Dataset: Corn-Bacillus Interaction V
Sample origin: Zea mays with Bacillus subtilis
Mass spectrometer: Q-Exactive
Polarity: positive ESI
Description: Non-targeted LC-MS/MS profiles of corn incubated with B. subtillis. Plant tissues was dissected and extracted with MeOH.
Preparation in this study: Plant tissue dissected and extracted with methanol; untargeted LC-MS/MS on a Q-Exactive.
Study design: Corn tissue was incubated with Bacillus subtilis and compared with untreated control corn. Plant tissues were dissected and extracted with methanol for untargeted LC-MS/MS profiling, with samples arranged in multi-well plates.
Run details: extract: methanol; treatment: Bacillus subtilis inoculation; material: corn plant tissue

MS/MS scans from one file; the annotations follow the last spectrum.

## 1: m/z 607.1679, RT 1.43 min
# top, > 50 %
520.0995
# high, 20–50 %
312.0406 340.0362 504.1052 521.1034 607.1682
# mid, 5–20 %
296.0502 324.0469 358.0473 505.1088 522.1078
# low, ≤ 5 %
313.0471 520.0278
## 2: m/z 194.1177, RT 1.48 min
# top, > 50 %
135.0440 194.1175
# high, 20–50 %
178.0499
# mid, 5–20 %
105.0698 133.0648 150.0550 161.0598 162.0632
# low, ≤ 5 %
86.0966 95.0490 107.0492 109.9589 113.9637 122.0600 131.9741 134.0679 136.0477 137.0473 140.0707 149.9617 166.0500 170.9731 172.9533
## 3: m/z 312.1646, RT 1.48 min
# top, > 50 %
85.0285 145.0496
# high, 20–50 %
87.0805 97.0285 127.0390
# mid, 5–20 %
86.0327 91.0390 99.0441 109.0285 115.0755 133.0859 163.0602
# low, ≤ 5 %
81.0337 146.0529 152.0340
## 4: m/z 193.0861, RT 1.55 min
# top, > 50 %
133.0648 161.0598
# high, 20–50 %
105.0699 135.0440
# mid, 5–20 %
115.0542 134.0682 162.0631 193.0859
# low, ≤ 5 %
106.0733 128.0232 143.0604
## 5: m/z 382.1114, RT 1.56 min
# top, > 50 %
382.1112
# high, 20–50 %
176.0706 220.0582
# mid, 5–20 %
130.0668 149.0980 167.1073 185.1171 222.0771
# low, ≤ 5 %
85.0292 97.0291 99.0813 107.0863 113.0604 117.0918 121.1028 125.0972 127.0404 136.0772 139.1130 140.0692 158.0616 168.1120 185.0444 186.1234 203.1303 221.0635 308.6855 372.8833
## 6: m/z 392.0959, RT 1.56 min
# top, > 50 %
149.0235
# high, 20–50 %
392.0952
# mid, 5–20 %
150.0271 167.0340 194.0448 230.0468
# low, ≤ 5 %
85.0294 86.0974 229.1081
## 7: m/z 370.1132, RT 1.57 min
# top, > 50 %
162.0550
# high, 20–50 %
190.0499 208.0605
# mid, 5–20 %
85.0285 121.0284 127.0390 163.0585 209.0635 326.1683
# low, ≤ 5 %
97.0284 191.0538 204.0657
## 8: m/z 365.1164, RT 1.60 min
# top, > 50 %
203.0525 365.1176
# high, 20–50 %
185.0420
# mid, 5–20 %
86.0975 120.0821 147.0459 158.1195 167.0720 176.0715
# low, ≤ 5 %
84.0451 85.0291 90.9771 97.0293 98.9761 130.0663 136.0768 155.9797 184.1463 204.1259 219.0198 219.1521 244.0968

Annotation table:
1 (607.1679): No confident match or formula.
2 (194.1177): The ion is C11H16NO2+.
Annotated peaks: m/z 86.0966 C5H12N+ loss of C6H4O2 | m/z 105.0698 C8H9+ loss of C3H7NO2 | m/z 107.0492 C7H7O+ loss of C4H9NO | m/z 122.0600 C7H8NO+ loss of C4H8O | m/z 133.0648 C9H9O+ loss of C2H7NO | m/z 135.0440 C8H7O2+ loss of C3H9N | m/z 140.0707 C7H10NO2+ loss of C4H6 | m/z 150.0550 C8H8NO2+ loss of C3H8 | m/z 194.1175 C11H16NO2+ (precursor)
3 (312.1646): C12H26NO8+; most likely C12H22O8 as [M+NH4]+. No structure assigned.
Annotated peaks: m/z 85.0285 C4H5O2+ | m/z 87.0805 C5H11O+ | m/z 91.0390 C3H7O3+ | m/z 97.0285 C5H5O2+ | m/z 99.0441 C5H7O2+ | m/z 109.0285 C6H5O2+ | m/z 115.0755 C6H11O2+ loss of C6H15NO6 | m/z 127.0390 C6H7O3+ loss of C6H19NO5 | m/z 133.0859 C6H13O3+ loss of C6H13NO5 | m/z 145.0496 C6H9O4+ loss of C6H17NO4 | m/z 152.0340 C7H6NO3+ loss of C5H20O5 | m/z 163.0602 C6H11O5+ loss of C6H15NO3
4 (193.0861): The ion is C11H13O3+. Class: Phenols.
Annotated peaks: m/z 105.0699 C8H9+ loss of C3H4O3 | m/z 115.0542 C9H7+ loss of C2H6O3 | m/z 133.0648 C9H9O+ loss of C2H4O2 | m/z 135.0440 C8H7O2+ loss of C3H6O | m/z 161.0598 C10H9O2+ loss of CH4O | m/z 193.0859 C11H13O3+ (precursor)
5 (382.1114): C15H21NNaO9+; most likely C15H21NO9 as [M+Na]+. No structure assigned. This ion alone may not settle the call.
Annotated peaks: m/z 85.0292 C4H5O2+ | m/z 97.0291 C5H5O2+ | m/z 99.0813 C6H11O+ | m/z 107.0863 C8H11+ | m/z 113.0604 C6H9O2+ | m/z 117.0918 C6H13O2+ | m/z 125.0972 C8H13O+ | m/z 140.0692 C5H11NNaO2+ | m/z 167.1073 C10H15O2+ | m/z 176.0706 C10H10NO2+ | m/z 185.0444 C8H9O5+ loss of C7H12NNaO4 | m/z 185.1171 C10H17O3+ loss of C5H4NNaO6 | m/z 220.0582 C9H11NNaO4+ loss of C6H10O5 | m/z 222.0771 C11H12NO4+ loss of C4H9NaO5 | m/z 382.1112 C15H21NNaO9+ (precursor)
6 (392.0959): C16H19NNaO9+; most likely C16H19NO9 as [M+Na]+. No structure assigned. This ion alone may not settle the call.
Annotated peaks: m/z 85.0294 C4H5O2+ | m/z 86.0974 C5H12N+ | m/z 149.0235 C8H5O3+ | m/z 167.0340 C8H7O4+ | m/z 194.0448 C9H8NO4+ loss of C7H11NaO5 | m/z 229.1081 C11H17O5+ loss of C5H2NNaO4 | m/z 392.0952 C16H19NNaO9+ (precursor)
7 (370.1132): C16H20NO9+; most likely C16H19NO9 as [M+H]+. No structure assigned. Class: Indoles and derivatives.
Possible structures for C16H19NO9 [M+H]+ (probability): 7-hydroxy-2-oxindole-3-acetic acid beta-glucoside, O=C(O)CC1C(=O)Nc2c(OC3OC(CO)C(O)C(O)C3O)cccc21: 0.15 | not listed: 0.85
Annotated peaks: m/z 85.0285 C4H5O2+ | m/z 121.0284 C7H5O2+ | m/z 127.0390 C6H7O3+ | m/z 162.0550 C9H8NO2+ | m/z 190.0499 C10H8NO3+ loss of C6H12O6 | m/z 208.0605 C10H10NO4+ loss of C6H10O5
8 (365.1164): Unknown.
